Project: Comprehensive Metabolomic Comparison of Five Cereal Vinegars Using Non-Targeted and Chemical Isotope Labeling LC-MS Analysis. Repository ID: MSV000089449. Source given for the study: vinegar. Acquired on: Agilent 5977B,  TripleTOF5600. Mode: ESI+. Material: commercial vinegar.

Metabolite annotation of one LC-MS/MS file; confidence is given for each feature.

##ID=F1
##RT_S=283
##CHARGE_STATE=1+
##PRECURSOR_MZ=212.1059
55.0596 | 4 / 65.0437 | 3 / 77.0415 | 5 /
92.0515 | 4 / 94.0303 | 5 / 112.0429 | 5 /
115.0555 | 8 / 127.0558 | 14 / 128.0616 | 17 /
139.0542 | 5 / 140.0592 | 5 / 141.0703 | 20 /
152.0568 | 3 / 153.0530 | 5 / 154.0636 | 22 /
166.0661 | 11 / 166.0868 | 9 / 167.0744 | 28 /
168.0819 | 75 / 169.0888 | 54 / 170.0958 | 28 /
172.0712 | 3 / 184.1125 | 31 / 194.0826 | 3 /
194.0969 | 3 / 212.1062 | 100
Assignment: Likely formula C14H13NO ([M+H]+, ion C14H14NO+).
Fragment ions: m/z 115.0555 C9H7+ (loss of C5H7NO); m/z 139.0542 C11H7+ (loss of C3H7NO); m/z 141.0703 C11H9+ (loss of C3H5NO); m/z 166.0661 C12H8N+ (loss of C2H6O); m/z 168.0819 C12H10N+ (loss of C2H4O); m/z 170.0958 C12H12N+ (loss of C2H2O); m/z 184.1125 C13H14N+ (loss of CO); m/z 194.0969 C14H12N+ (loss of H2O); m/z 212.1062 precursor

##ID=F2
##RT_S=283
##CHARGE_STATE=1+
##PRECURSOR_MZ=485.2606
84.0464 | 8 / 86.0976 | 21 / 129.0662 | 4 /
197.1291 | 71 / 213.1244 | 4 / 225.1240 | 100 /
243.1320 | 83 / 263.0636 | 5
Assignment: Composition C22H37N4O8+; not identified further.
Fragment ions: m/z 86.0976 C5H12N+; m/z 129.0662 C5H9N2O2+; m/z 197.1291 C10H17N2O2+; m/z 213.1244 C10H17N2O3+; m/z 225.1240 C11H17N2O3+; m/z 243.1320 C6H19N4O6+; m/z 263.0636 C7H11N4O7+

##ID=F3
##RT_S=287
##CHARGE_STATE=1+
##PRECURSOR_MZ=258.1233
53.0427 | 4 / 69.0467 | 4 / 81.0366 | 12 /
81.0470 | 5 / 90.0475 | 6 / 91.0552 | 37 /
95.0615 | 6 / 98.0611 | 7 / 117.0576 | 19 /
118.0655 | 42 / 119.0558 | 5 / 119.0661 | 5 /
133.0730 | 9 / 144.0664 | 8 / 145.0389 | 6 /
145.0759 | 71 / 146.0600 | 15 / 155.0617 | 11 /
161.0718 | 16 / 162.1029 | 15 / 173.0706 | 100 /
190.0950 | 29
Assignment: Likely formula C14H15N3O2 ([M+H]+, ion C14H16N3O2+).
Fragment ions: m/z 91.0552 C7H7+ (loss of C7H9N3O2); m/z 95.0615 C5H7N2+ (loss of C9H9NO2); m/z 98.0611 C5H8NO+ (loss of C9H8N2O); m/z 118.0655 C8H8N+ (loss of C6H8N2O2); m/z 145.0389 C8H5N2O+ (loss of C6H11NO); m/z 145.0759 C9H9N2+ (loss of C5H7NO2); m/z 146.0600 C9H8NO+ (loss of C5H8N2O); m/z 155.0617 C10H7N2+ (loss of C4H9NO2); m/z 161.0718 C9H9N2O+ (loss of C5H7NO); m/z 162.1029 C9H12N3+ (loss of C5H4O2); m/z 173.0706 C10H9N2O+ (loss of C4H7NO)

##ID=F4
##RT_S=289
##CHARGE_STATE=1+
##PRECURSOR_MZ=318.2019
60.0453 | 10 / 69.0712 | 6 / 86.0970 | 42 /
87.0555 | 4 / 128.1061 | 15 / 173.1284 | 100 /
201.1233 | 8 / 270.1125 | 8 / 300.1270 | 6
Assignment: Likely formula C14H27N3O5 ([M+H]+, ion C14H28N3O5+). Class: Carboxylic acids and derivatives.
Fragment ions: m/z 60.0453 C2H6NO+; m/z 69.0712 C5H9+; m/z 86.0970 C5H12N+; m/z 87.0555 C3H7N2O+; m/z 128.1061 C7H14NO+ (loss of C7H14N2O4); m/z 173.1284 C8H17N2O2+ (loss of C6H11NO3); m/z 201.1233 C9H17N2O3+ (loss of C5H11NO2)
Possible structures for C14H27N3O5 [M+H]+ (probability): Ser-Ile-Val, CCC(C)C(NC(=O)C(N)CO)C(=O)NC(C(=O)O)C(C)C: 0.24; Ser-Leu-Val, CC(C)CC(NC(=O)C(N)CO)C(=O)NC(C(=O)O)C(C)C: 0.11; something else: 0.65

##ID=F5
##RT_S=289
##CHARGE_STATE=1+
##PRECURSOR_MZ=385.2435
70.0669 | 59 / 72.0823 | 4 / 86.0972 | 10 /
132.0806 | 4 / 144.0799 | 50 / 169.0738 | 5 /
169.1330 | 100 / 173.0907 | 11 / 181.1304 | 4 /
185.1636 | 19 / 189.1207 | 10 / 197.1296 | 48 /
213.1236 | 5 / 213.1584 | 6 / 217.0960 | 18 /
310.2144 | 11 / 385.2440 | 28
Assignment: Likely formula C18H32N4O5 ([M+H]+, ion C18H33N4O5+). Class: Polypeptides.
Fragment ions: m/z 86.0972 C5H12N+; m/z 132.0806 C9H10N+; m/z 144.0799 C10H10N+; m/z 169.1330 C9H17N2O+; m/z 181.1304 C5H17N4O3+; m/z 185.1636 C10H21N2O+; m/z 197.1296 C10H17N2O2+ (loss of C8H16N2O3); m/z 213.1236 C10H17N2O3+ (loss of C8H16N2O2); m/z 213.1584 C11H21N2O2+ (loss of C7H12N2O3); m/z 385.2440 precursor
Possible structures for C18H32N4O5 [M+H]+ (probability): CC(C)CC(NC(=O)C(NC(=O)C1CCCN1)C(C)C)C(=O)NCC(=O)O (in silico): 0.09; CCC(C)C(NC(=O)C(NC(=O)C1CCCN1)C(C)C)C(=O)NCC(=O)O (in silico): 0.06; something else: 0.85

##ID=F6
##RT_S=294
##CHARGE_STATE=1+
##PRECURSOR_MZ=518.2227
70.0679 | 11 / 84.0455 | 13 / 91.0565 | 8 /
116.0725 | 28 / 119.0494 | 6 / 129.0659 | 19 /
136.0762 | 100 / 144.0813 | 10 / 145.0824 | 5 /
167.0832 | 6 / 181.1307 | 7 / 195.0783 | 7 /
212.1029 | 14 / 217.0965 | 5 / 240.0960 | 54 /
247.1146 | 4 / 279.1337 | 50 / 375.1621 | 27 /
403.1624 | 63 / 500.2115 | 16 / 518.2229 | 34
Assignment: Likely formula C24H31N5O8 ([M+H]+, ion C24H32N5O8+).
Fragment ions: m/z 84.0455 C4H6NO+; m/z 119.0494 C8H7O+; m/z 129.0659 C5H9N2O2+; m/z 136.0762 C8H10NO+; m/z 144.0813 C10H10N+; m/z 181.1307 C5H17N4O3+; m/z 212.1029 C9H14N3O3+; m/z 217.0965 C12H13N2O2+; m/z 279.1337 C14H19N2O4+; m/z 403.1624 C19H23N4O6+ (loss of C5H9NO2); m/z 500.2115 C24H30N5O7+ (loss of H2O); m/z 518.2229 precursor
Possible structures for C24H31N5O8 [M+H]+ (probability): NC(=O)CCC(NC(=O)C1CCC(=O)N1)C(=O)NC(Cc1ccc(O)cc1)C(=O)N1CCCC1C(=O)O (in silico): 0.14; something else: 0.86

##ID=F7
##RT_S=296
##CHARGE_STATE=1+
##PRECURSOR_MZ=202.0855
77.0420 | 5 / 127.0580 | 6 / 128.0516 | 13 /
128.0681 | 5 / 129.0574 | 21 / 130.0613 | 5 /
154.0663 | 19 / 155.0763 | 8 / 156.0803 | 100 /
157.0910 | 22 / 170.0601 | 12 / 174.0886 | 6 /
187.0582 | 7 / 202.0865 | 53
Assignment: Likely formula C12H11NO2 ([M+H]+, ion C12H12NO2+).
Fragment ions: m/z 154.0663 C11H8N+ (loss of CH4O2); m/z 156.0803 C11H10N+ (loss of CH2O2); m/z 170.0601 C11H8NO+ (loss of CH4O); m/z 202.0865 precursor

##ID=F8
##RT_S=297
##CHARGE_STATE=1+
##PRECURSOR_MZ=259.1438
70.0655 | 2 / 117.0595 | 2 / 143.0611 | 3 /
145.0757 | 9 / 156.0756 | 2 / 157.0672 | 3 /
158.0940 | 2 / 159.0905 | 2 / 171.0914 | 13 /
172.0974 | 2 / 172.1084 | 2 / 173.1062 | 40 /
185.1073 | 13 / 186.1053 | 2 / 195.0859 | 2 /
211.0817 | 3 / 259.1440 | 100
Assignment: Composition C15H19N2O2+; not identified further.
Fragment ions: m/z 70.0655 C4H8N+ (loss of C11H11NO2); m/z 143.0611 C9H7N2+ (loss of C6H12O2); m/z 145.0757 C9H9N2+ (loss of C6H10O2); m/z 171.0914 C11H11N2+ (loss of C4H8O2); m/z 173.1062 C11H13N2+ (loss of C4H6O2); m/z 185.1073 C12H13N2+ (loss of C3H6O2); m/z 259.1440 precursor

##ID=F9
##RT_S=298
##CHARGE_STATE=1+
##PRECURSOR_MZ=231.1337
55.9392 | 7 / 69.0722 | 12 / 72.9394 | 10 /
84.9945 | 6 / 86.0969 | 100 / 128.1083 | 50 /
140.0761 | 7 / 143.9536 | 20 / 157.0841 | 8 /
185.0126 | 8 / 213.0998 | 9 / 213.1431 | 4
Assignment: Composition C10H19N2O4+; not identified further. May be an in-source fragment.
Fragment ions: m/z 86.0969 C5H12N+ (loss of C5H7NO4); m/z 128.1083 C7H14NO+ (loss of C3H5NO3)

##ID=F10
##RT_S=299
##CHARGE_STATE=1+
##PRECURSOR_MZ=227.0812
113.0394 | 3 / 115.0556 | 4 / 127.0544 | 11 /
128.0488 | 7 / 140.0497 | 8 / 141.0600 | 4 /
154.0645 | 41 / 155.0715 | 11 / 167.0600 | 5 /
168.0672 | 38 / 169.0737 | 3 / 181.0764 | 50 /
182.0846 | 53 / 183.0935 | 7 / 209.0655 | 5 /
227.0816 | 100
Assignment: Likely formula C13H10N2O2 ([M+H]+, ion C13H11N2O2+).
Fragment ions: m/z 113.0394 C9H5+ (loss of C4H6N2O2); m/z 115.0556 C9H7+ (loss of C4H4N2O2); m/z 127.0544 C10H7+ (loss of C3H4N2O2); m/z 128.0488 C9H6N+ (loss of C4H5NO2); m/z 140.0497 C10H6N+ (loss of C3H5NO2); m/z 154.0645 C11H8N+ (loss of C2H3NO2); m/z 167.0600 C11H7N2+ (loss of C2H4O2); m/z 181.0764 C12H9N2+ (loss of CH2O2); m/z 227.0816 precursor

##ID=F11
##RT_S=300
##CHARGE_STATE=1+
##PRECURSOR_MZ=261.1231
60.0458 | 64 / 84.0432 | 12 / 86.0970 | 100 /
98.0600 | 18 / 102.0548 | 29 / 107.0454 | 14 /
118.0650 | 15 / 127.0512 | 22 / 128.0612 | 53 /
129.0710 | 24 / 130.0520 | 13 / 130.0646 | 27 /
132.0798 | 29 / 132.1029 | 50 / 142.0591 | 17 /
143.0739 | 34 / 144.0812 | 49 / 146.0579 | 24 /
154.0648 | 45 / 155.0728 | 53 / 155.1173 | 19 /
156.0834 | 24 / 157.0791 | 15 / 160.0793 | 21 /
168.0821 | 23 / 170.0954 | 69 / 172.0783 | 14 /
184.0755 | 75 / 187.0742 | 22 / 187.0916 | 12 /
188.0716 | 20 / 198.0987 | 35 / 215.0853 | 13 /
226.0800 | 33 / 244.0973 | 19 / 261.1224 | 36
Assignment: Ion C14H17N2O3+; neutral C14H16N2O3, RDBE 8; structure open.
Fragment ions: m/z 84.0432 C4H6NO+ (loss of C10H11NO2); m/z 86.0970 C5H12N+ (loss of C9H5NO3); m/z 98.0600 C5H8NO+ (loss of C9H9NO2); m/z 102.0548 C4H8NO2+ (loss of C10H9NO); m/z 107.0454 C2H7N2O3+ (loss of C12H10); m/z 118.0650 C8H8N+ (loss of C6H9NO3); m/z 127.0512 C5H7N2O2+ (loss of C9H10O); m/z 129.0710 C10H9+ (loss of C4H8N2O3); m/z 130.0646 C9H8N+ (loss of C5H9NO3); m/z 132.0798 C9H10N+ (loss of C5H7NO3); m/z 144.0812 C10H10N+ (loss of C4H7NO3); m/z 154.0648 C11H8N+ (loss of C3H9NO3); m/z 168.0821 C12H10N+ (loss of C2H7NO3); m/z 170.0954 C12H12N+ (loss of C2H5NO3); m/z 184.0755 C12H10NO+ (loss of C2H7NO2); m/z 187.0742 C12H11O2+ (loss of C2H6N2O); m/z 188.0716 C11H10NO2+ (loss of C3H7NO); m/z 244.0973 C14H14NO3+ (loss of NH3); m/z 261.1224 precursor

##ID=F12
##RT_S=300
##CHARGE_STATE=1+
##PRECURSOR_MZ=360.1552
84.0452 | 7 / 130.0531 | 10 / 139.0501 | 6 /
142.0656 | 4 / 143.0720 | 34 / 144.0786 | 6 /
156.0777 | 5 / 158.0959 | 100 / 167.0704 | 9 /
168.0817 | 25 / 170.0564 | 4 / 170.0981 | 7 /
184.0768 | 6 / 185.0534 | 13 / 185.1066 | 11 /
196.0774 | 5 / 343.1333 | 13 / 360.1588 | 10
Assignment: Likely formula C18H21N3O5 ([M+H]+, ion C18H22N3O5+). Class: Carboxylic acids and derivatives.
Fragment ions: m/z 84.0452 C4H6NO+; m/z 139.0501 C6H7N2O2+; m/z 142.0656 C10H8N+; m/z 156.0777 C6H10N3O2+; m/z 158.0959 C11H12N+; m/z 167.0704 C9H11O3+ (loss of C9H11N3O2); m/z 168.0817 C12H10N+ (loss of C6H12N2O5); m/z 170.0564 C6H8N3O3+ (loss of C12H14O2); m/z 184.0768 C12H10NO+ (loss of C6H12N2O4); m/z 185.1066 C12H13N2+ (loss of C6H9NO5); m/z 196.0774 C13H10NO+ (loss of C5H12N2O4); m/z 360.1588 precursor
Possible structures for C18H21N3O5 [M+H]+ (probability): CC1NC(C(=O)NC(CCC(=O)O)C(=O)O)Cc2c1[nH]c1ccccc21 (in silico): 0.10; something else: 0.90

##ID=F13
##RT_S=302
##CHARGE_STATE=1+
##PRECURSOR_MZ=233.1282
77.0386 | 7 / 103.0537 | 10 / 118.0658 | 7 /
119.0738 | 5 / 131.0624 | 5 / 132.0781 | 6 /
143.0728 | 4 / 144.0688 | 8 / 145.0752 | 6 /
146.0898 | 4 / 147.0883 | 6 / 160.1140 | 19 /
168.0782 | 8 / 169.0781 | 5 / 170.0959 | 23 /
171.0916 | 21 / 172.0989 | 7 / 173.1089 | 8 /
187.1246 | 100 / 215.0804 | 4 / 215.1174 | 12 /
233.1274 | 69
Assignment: Likely formula C13H16N2O2 ([M+H]+, ion C13H17N2O2+).
Fragment ions: m/z 77.0386 C6H5+ (loss of C7H12N2O2); m/z 103.0537 C8H7+ (loss of C5H10N2O2); m/z 118.0658 C8H8N+ (loss of C5H9NO2); m/z 145.0752 C9H9N2+ (loss of C4H8O2); m/z 170.0959 C12H12N+ (loss of CH5NO2); m/z 171.0916 C11H11N2+ (loss of C2H6O2); m/z 173.1089 C11H13N2+ (loss of C2H4O2); m/z 187.1246 C12H15N2+ (loss of CH2O2); m/z 215.1174 C13H15N2O+ (loss of H2O); m/z 233.1274 precursor

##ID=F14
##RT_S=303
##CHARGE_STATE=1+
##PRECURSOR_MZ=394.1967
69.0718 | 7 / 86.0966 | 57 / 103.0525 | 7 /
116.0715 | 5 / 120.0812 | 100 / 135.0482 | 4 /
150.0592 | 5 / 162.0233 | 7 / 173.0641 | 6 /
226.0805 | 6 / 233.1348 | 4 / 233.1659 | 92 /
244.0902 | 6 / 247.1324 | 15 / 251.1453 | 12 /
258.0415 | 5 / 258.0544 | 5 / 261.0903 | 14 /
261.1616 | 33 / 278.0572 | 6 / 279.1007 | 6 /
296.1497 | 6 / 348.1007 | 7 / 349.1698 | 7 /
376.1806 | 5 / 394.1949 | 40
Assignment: Likely formula C19H27N3O6 ([M+H]+, ion C19H28N3O6+).
Fragment ions: m/z 86.0966 C5H12N+; m/z 116.0715 C5H10NO2+; m/z 120.0812 C8H10N+; m/z 233.1659 C14H21N2O+ (loss of C5H7NO5); m/z 247.1324 C15H19O3+ (loss of C4H9N3O3); m/z 261.0903 C18H13O2+ (loss of CH15N3O4); m/z 261.1616 C15H21N2O2+ (loss of C4H7NO4); m/z 279.1007 C18H15O3+ (loss of CH13N3O3); m/z 296.1497 C15H22NO5+ (loss of C4H6N2O); m/z 394.1949 precursor
Possible structures for C19H27N3O6 [M+H]+ (probability): Ile-Phe-Asp, CCC(C)C(N)C(=O)NC(Cc1ccccc1)C(=O)NC(CC(=O)O)C(=O)O: 0.51; Leu-Phe-Asp, CC(C)CC(N)C(=O)NC(Cc1ccccc1)C(=O)NC(CC(=O)O)C(=O)O: 0.09; something else: 0.40

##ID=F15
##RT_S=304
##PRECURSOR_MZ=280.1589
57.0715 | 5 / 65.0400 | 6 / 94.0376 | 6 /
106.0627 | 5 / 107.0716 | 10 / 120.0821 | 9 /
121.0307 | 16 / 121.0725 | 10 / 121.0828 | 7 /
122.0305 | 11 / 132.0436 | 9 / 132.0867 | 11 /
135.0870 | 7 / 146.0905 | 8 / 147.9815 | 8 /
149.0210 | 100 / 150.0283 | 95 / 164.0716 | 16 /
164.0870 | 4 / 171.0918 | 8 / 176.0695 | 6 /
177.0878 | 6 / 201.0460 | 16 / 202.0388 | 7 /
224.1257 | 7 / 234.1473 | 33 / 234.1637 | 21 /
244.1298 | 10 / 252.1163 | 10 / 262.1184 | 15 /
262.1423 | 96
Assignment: Unknown.

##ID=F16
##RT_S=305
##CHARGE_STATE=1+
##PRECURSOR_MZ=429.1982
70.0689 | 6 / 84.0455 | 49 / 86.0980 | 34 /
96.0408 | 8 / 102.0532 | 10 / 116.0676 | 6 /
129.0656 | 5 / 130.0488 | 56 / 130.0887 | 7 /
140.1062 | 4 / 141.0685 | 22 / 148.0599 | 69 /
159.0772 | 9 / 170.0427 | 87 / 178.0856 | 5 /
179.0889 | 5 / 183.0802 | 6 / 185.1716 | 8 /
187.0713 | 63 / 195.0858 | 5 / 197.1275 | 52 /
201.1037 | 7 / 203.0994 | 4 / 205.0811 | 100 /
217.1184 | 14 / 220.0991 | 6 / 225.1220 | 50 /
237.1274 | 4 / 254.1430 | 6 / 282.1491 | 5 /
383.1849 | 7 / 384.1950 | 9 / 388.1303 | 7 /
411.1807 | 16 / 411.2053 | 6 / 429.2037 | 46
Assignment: Likely formula C18H28N4O8 ([M+H]+, ion C18H29N4O8+). Class: Polypeptides.
Fragment ions: m/z 84.0455 C4H6NO+; m/z 129.0656 C5H9N2O2+; m/z 140.1062 C8H14NO+; m/z 148.0599 C5H10NO4+; m/z 159.0772 C6H11N2O3+; m/z 178.0856 C10H12NO2+; m/z 183.0802 C13H11O+; m/z 187.0713 C7H11N2O4+; m/z 195.0858 C7H15O6+; m/z 197.1275 C10H17N2O2+; m/z 201.1037 C12H13N2O+; m/z 205.0811 C7H13N2O5+; m/z 217.1184 C9H17N2O4+; m/z 225.1220 C11H17N2O3+

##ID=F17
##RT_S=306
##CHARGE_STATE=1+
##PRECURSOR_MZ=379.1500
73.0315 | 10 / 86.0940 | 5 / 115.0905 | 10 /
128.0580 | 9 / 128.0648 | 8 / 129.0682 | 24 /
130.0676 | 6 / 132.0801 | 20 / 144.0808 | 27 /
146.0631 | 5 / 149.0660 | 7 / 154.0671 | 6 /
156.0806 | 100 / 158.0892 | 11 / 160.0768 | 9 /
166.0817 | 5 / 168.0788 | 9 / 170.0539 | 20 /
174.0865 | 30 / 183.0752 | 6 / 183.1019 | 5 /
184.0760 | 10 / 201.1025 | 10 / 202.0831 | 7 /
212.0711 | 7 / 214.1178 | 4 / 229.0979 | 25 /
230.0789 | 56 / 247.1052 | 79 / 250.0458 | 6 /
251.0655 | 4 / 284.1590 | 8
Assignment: Likely formula C18H22N2O7 ([M+H]+, ion C18H23N2O7+).
Fragment ions: m/z 132.0801 C9H10N+; m/z 144.0808 C10H10N+; m/z 156.0806 C11H10N+; m/z 160.0768 C10H10NO+; m/z 183.0752 C8H11N2O3+ (loss of C10H12O4); m/z 183.1019 C10H15O3+ (loss of C8H8N2O4); m/z 184.0760 C12H10NO+ (loss of C6H13NO6); m/z 201.1025 C12H13N2O+ (loss of C6H10O6); m/z 212.0711 C13H10NO2+ (loss of C5H13NO5); m/z 229.0979 C13H13N2O2+ (loss of C5H10O5); m/z 251.0655 C11H11N2O5+ (loss of C7H12O2)

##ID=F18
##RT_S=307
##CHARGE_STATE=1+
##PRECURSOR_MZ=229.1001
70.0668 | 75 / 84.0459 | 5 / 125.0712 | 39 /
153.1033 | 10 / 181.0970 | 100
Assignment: Likely formula C10H16N2O2S ([M+H]+, ion C10H17N2O2S+).
Fragment ions: m/z 125.0712 C6H9N2O+ (loss of C4H8OS); m/z 153.1033 C8H13N2O+ (loss of C2H4OS); m/z 181.0970 C9H13N2O2+ (loss of CH4S)
Possible structures for C10H16N2O2S [M+H]+ (probability): cyclo(methionylpropyl), CSCCC1NC(=O)C2CCCN2C1=O: 0.47; something else: 0.53
